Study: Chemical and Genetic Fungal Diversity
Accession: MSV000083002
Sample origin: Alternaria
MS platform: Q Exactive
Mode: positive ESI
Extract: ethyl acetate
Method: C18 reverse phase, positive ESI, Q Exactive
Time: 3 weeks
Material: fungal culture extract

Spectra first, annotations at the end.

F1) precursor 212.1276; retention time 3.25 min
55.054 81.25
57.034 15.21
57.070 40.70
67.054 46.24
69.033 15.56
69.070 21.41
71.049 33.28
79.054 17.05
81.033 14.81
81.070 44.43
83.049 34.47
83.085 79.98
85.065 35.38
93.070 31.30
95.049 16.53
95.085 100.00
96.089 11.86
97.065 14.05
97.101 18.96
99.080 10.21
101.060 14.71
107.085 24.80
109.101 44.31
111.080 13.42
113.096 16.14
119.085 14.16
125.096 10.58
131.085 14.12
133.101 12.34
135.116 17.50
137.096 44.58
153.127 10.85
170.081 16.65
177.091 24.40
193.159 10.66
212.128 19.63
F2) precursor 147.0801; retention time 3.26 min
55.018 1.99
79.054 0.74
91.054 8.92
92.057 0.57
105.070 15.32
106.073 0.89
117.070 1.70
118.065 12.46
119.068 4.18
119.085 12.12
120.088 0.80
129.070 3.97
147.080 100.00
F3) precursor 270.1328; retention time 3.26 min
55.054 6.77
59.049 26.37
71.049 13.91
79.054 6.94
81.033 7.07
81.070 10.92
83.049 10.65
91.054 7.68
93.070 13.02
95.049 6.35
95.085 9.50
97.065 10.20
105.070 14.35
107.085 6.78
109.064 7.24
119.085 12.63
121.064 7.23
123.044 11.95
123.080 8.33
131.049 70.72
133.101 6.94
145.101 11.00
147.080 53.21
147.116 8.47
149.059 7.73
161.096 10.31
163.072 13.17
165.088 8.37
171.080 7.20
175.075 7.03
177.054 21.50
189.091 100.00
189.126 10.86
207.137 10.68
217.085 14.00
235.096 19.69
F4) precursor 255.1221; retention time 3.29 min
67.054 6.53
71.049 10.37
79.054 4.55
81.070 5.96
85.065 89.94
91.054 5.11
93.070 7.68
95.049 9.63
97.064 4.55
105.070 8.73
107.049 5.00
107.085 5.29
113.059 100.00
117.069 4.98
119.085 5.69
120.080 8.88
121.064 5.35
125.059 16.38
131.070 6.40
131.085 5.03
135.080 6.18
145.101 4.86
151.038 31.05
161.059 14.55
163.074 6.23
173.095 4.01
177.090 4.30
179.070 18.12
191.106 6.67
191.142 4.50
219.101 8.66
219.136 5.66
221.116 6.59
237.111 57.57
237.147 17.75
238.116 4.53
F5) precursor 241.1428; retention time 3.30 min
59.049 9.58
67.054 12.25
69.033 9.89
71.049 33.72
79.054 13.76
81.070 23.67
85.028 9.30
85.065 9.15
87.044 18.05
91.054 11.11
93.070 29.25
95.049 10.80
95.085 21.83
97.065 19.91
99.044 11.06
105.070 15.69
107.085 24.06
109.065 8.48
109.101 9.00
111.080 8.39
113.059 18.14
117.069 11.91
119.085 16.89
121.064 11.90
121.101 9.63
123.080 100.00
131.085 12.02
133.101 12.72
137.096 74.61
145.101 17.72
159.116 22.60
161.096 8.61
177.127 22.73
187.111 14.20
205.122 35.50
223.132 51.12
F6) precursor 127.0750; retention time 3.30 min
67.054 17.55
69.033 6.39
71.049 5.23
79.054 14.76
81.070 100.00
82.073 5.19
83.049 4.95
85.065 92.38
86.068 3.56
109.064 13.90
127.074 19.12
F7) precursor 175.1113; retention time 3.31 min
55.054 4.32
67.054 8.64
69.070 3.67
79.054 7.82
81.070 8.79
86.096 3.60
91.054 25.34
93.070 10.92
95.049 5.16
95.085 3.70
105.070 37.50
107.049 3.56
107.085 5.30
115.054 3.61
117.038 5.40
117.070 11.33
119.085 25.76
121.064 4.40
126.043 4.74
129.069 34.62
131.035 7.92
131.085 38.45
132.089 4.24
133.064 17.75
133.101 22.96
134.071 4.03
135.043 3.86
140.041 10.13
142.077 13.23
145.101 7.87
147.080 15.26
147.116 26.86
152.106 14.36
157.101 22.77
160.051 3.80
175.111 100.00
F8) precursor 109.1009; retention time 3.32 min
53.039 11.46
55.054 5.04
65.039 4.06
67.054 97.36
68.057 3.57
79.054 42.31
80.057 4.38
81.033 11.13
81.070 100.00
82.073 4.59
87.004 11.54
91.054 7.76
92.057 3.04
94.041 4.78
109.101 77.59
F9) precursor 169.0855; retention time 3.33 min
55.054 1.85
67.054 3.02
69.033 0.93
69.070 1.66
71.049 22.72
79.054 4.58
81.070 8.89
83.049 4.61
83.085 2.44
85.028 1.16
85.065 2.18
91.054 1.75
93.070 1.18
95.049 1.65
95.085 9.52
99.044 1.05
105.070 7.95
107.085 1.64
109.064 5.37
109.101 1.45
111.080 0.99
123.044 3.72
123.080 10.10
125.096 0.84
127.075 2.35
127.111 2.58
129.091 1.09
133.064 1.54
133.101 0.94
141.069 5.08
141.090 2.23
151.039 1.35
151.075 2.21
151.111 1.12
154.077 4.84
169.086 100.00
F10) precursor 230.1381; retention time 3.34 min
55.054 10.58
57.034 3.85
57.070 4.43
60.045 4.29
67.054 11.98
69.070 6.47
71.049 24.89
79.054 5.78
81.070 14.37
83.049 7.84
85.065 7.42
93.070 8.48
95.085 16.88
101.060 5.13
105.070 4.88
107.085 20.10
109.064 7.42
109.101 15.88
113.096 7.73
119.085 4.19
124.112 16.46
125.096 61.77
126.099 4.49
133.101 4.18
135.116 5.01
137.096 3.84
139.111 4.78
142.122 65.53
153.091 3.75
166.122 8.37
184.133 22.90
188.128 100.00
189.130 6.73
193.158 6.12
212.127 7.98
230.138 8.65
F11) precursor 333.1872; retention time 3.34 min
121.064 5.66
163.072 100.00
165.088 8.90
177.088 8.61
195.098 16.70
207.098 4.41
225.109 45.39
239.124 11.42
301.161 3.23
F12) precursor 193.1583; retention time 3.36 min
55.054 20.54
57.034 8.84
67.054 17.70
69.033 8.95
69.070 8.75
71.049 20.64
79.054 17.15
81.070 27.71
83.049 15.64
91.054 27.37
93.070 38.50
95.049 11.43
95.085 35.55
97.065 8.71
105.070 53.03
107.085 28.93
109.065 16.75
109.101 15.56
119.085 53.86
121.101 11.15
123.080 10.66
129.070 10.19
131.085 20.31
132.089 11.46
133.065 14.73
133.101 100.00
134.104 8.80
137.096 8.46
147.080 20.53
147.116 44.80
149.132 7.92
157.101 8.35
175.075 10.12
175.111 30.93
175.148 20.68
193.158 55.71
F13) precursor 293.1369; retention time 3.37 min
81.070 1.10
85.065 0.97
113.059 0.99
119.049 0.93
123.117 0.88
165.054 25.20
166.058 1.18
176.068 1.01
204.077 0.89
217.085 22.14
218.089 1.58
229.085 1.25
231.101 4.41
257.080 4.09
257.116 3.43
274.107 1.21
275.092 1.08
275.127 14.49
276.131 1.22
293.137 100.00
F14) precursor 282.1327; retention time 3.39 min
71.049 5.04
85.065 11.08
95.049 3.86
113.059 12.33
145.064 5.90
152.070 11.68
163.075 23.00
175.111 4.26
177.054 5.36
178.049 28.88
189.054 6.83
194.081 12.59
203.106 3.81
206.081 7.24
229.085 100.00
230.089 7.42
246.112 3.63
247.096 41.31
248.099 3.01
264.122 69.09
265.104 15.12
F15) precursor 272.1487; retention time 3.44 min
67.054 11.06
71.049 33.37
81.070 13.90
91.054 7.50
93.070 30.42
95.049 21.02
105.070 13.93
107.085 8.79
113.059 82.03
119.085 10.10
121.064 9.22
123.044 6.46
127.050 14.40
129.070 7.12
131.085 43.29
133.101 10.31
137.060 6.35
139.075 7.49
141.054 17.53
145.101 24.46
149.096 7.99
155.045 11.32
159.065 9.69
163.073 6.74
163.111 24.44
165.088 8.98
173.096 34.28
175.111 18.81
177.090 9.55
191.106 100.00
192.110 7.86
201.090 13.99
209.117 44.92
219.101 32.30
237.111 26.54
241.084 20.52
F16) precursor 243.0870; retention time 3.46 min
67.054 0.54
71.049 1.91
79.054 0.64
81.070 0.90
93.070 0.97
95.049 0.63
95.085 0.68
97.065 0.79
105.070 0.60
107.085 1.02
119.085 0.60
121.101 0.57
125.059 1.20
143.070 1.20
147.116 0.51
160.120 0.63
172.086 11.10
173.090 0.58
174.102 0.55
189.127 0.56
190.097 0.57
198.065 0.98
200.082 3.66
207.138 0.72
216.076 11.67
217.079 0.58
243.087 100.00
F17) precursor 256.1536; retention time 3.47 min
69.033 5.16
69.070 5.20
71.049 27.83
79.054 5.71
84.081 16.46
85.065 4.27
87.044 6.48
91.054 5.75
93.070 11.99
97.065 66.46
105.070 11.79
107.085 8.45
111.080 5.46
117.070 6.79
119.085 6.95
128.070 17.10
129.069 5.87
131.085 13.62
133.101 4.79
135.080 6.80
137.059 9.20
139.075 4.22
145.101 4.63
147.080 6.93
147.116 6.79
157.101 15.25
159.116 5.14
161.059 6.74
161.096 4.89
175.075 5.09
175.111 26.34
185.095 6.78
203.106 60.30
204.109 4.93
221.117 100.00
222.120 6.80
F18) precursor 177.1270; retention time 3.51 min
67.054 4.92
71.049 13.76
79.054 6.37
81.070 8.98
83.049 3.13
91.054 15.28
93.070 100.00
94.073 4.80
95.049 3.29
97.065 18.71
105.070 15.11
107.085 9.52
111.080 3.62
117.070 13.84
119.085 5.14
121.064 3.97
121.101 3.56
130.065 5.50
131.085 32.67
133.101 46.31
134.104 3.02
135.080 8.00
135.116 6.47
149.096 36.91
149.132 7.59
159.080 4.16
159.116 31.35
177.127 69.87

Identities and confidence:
F1 (212.1276): Ion formula C11H18NO3+; adduct and structure open.
F2 (147.0801): Ion formula C10H11O+; adduct and structure open. May be an in-source fragment. (p = 1.00) May be an in-source fragment of F7.
F3 (270.1328): C13H20NO5+; most likely C13H16O5 as [M+NH4]+. No structure assigned.
F4 (255.1221): C13H19O5+; most likely C13H18O5 as [M+H]+. No structure assigned. Class: Organooxygen compounds. (p = 0.98).
Candidates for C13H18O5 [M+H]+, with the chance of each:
- 1-(2,4-dihydroxy-5-methylphenyl)-4,5-dihydroxyhexan-1-one, Cc1cc(C(=O)CCC(O)C(C)O)c(O)cc1O: 42%
- COc1ccc(C(=O)CCC(O)C(C)O)c(O)c1 (in silico): 3%
- Cc1cc(C(=O)CCCC(O)CO)c(O)cc1O (in silico): 3%
- other: 52%
F5 (241.1428): Ion formula C13H21O4+; adduct and structure open. (p = 1.00)
F6 (127.0750): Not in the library, but it fragments like Benzyl alcohol (OCc1ccccc1) offset by +18.0106 = +H2O. Ion formula C7H11O2+. Suggests water added: a hydrated form, or a less dehydrated ion of the same compound. The scaffold is a hypothesis.
F7 (175.1113): Ion formula C12H15O+; adduct and structure open. Possibly an in-source product of F12.
F8 (109.1009): Ion formula C8H13+; adduct and structure open.
F9 (169.0855): C9H13O3+; most likely C9H12O3 as [M+H]+. No structure assigned. (p = 0.84)
F10 (230.1381): C11H20NO4+; most likely C11H19NO4 as [M+H]+. No structure assigned. Class: Carboxylic acids and derivatives. (p = 0.99)
F11 (333.1872): C12H25N6O5+; most likely C12H24N6O5 as [M+H]+. No structure assigned. (p = 0.98).
Candidates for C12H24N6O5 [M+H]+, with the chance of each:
- COCN(COC)c1nc(NCO)nc(N(COC)COC)n1: 47%
- COCNc1nc(N(CO)COC)nc(N(COC)COC)n1: 30%
- other: 23%
F12 (193.1583): Ion formula C13H21O+; adduct and structure open.
F13 (293.1369): Best ion formula, uncertain: C16H21O5+. Another ion of the same compound would help confirm this.
F14 (282.1327): Ion formula C14H20NO5+; adduct and structure open.
F15 (272.1487): C13H22NO5+; most likely C13H18O5 as [M+NH4]+. No structure assigned. (p = 0.92)
F16 (243.0870): [M+H]+ of C12H10N4O2: lumichrome, Cc1cc2nc3[nH]c(=O)[nH]c(=O)c3nc2cc1C. Class: Pteridines and derivatives.
Candidates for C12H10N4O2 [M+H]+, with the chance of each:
- lumichrome, Cc1cc2nc3[nH]c(=O)[nH]c(=O)c3nc2cc1C: 90%
- other: 10%
F17 (256.1536): C13H22NO4+; most likely C13H18O4 as [M+NH4]+. No structure assigned.
F18 (177.1270): Ion formula C12H17O+; adduct and structure open. (p = 1.00)
